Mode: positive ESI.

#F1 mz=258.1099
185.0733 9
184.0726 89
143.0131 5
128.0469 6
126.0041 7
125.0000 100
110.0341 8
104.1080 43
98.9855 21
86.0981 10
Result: Level 3: C8H20NO6P | [M+H]+ | Glycero-3-phosphocholine or isomer | C[N+](C)(C)CCOP(=O)([O-])OCC(O)CO. RT = 19 s.
Peak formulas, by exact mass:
184.0726 C5H15NO4P+ (loss of C3H6O2)
125.0000 C2H6O4P+ (loss of C6H15NO2)
104.1080 C5H14NO+ (loss of C3H7O5P)

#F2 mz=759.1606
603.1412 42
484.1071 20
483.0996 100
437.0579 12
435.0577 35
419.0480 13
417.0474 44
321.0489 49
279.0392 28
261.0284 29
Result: The ion is best explained as C23H39N2O24S+. RT = 42 s

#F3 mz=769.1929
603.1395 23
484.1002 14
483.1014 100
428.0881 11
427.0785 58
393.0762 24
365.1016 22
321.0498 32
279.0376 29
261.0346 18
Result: Unknown. RT = 43 s

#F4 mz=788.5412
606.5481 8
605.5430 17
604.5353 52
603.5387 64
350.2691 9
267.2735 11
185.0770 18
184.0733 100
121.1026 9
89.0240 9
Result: Fragments are those of a phosphatidylserine. Mass fits PS 36:2, C42H78NO10P, as [M+H]+. RT = 368 s.
Peak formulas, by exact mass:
603.5387 C39H71O4+ (loss of C3H8NO6P)
350.2691 C21H36NO3+
89.0240 C3H5O3+

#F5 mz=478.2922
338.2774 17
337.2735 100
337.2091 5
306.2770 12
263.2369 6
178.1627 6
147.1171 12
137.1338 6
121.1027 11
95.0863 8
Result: Fragments are those of a lysophosphatidylethanolamine. Mass fits LPE 18:2, C23H44NO7P, as [M+H]+. Double-bond position and branching are not determined. RT = 371 s.
Peak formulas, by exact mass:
337.2735 C21H37O3+ (loss of C2H8NO4P)
263.2369 C18H31O+
147.1171 C11H15+
95.0863 C7H11+

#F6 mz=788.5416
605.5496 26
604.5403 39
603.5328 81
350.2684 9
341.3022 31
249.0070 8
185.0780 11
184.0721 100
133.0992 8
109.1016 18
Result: phosphatidylserine; PS 36:2; C42H78NO10P; [M+H]+. RT = 374 s.
Peak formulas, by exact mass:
605.5496 C39H73O4+ (loss of C3H6NO6P)
604.5403 C35H75NO4P+ (loss of C7H4O6)
603.5328 C39H71O4+ (loss of C3H8NO6P)
350.2684 C21H36NO3+
109.1016 C8H13+

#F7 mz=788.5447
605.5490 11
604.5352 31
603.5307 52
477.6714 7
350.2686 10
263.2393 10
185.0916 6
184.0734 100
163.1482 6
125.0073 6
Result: phosphatidylserine; PS 36:2; C42H78NO10P; [M+H]+. Sum composition; the individual chains are not resolved. RT = 379 s.
Peak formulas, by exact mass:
605.5490 C39H73O4+ (loss of C3H6NO6P)
350.2686 C21H36NO3+
163.1482 C12H19+
125.0073 C2H5O6+

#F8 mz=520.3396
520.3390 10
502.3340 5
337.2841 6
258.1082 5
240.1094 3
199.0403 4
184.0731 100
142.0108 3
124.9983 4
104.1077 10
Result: LPC 18:2, C26H50NO7P, [M+H]+; lysophosphatidylcholine by its class-specific fragments. RT = 381 s.
Peak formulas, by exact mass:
520.3390 C26H51NO7P+ (precursor)
184.0731 C5H15NO4P+
104.1077 C5H14NO+

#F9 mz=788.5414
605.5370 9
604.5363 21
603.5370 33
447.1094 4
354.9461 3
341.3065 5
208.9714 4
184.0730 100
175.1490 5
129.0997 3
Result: [M+H]+ of PS 36:2, C42H78NO10P (rule-based lipid annotation). RT = 396 s.
Peak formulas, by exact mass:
603.5370 C39H71O4+ (loss of C3H8NO6P)
341.3065 C21H41O3+
175.1490 C13H19+

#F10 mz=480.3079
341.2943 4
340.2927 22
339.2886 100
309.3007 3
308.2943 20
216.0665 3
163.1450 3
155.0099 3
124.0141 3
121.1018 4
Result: LPE 18:1, C23H46NO7P, [M+H]+; lysophosphatidylethanolamine by its class-specific fragments. Double-bond position and branching are not determined. RT = 400 s.
Peak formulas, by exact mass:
339.2886 C21H39O3+ (loss of C2H8NO4P)
308.2943 C20H38NO+ (loss of C3H9O6P)

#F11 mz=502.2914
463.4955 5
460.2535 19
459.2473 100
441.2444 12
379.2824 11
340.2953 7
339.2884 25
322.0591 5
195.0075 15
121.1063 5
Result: Ion C23H46NNaO7P+, likely [M+Na]+ of C23H46NO7P; structure open. Confidence 0.95. RT = 401 s.
Peak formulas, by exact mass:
459.2473 C21H41NaO7P+ (loss of C2H5N)
379.2824 C21H40NaO4+ (loss of C2H6NO3P)

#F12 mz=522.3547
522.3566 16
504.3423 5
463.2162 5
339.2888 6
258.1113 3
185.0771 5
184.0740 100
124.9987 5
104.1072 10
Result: Lipid: LPC 18:1 (C26H52NO7P, [M+H]+). RT = 401 s.
Peak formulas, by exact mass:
522.3566 C26H53NO7P+ (precursor)
339.2888 C21H39O3+ (loss of C5H14NO4P)
184.0740 C5H15NO4P+
104.1072 C5H14NO+

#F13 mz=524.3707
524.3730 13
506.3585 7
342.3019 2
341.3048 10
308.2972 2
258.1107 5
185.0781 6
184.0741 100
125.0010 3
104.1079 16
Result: Fragments are those of a lysophosphatidylcholine. Mass fits LPC 18:0, C26H54NO7P, as [M+H]+. Branching and the place of the chain on the backbone are not determined. RT = 430 s.
Peak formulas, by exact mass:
524.3730 C26H55NO7P+ (precursor)
506.3585 C26H53NO6P+ (loss of H2O)
341.3048 C21H41O3+ (loss of C5H14NO4P)
258.1107 C8H21NO6P+
184.0741 C5H15NO4P+
104.1079 C5H14NO+

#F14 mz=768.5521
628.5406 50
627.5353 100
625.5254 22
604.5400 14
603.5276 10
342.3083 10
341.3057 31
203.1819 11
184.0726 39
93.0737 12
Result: The ion is C43H79NO8P+. Likely class: Glycerophospholipids. Confidence 1.00. RT = 463 s.
Peak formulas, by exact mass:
628.5406 C37H75NO4P+ (loss of C6H4O4)
627.5353 C41H71O4+ (loss of C2H8NO4P)
604.5400 C39H72O4+•
341.3057 C21H41O3+
184.0726 C5H15NO4P+

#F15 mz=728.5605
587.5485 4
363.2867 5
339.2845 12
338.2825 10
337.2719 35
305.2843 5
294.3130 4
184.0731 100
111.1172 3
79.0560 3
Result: The ion is C41H79NO7P+. Confidence 1.00. RT = 502 s.
Peak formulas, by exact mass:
338.2825 C17H41NO3P+
305.2843 C21H37O+
184.0731 C5H15NO4P+

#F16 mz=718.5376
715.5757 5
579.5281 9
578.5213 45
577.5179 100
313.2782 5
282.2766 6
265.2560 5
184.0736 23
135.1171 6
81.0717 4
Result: The ion is C39H77NO8P+. Confidence 1.00. RT = 505 s.
Peak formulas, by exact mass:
577.5179 C37H69O4+ (loss of C2H8NO4P)
184.0736 C5H15NO4P+
135.1171 C10H15+

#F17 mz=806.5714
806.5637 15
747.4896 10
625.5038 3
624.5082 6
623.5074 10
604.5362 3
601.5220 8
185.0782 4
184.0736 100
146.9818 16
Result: Ion C46H81NO8P+, likely [M+H]+ of C46H80NO8P; structure open. Likely class: Glycerophospholipids. Confidence 0.91. RT = 509 s.
Peak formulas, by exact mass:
806.5637 C46H81NO8P+ (precursor)
601.5220 C39H69O4+
184.0736 C5H15NO4P+

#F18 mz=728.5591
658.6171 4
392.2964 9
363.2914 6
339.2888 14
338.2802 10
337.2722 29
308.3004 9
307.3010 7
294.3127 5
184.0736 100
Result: The ion is C41H79NO7P+. Confidence 1.00. RT = 510 s.
Peak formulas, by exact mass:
392.2964 C27H38NO+
363.2914 C23H39O3+
339.2888 C21H39O3+
337.2722 C21H37O3+
307.3010 C21H39O+
184.0736 C5H15NO4P+

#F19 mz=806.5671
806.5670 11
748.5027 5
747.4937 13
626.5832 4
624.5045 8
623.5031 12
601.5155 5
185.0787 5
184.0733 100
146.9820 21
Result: Ion C46H81NO8P+, likely [M+H]+ of C46H80NO8P; structure open. Confidence 0.93. RT = 512 s.
Peak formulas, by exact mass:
806.5670 C46H81NO8P+ (precursor)
747.4937 C43H72O8P+ (loss of C3H9N)
184.0733 C5H15NO4P+

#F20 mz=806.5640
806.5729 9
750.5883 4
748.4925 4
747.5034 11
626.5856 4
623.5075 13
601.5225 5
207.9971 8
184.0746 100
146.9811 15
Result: Ion C46H81NO8P+, likely [M+H]+ of C46H80NO8P; structure open. Confidence 0.91. RT = 517 s.
Peak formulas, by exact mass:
806.5729 C46H81NO8P+ (precursor)
748.4925 C42H71NO8P+ (loss of C4H10)
184.0746 C5H15NO4P+

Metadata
Source: Homo sapiens
MS platform: maXis
Material: breast milk
Method: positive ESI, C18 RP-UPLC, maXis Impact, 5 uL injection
Clinical group: healthy
Extract: methanol-water (4:1)
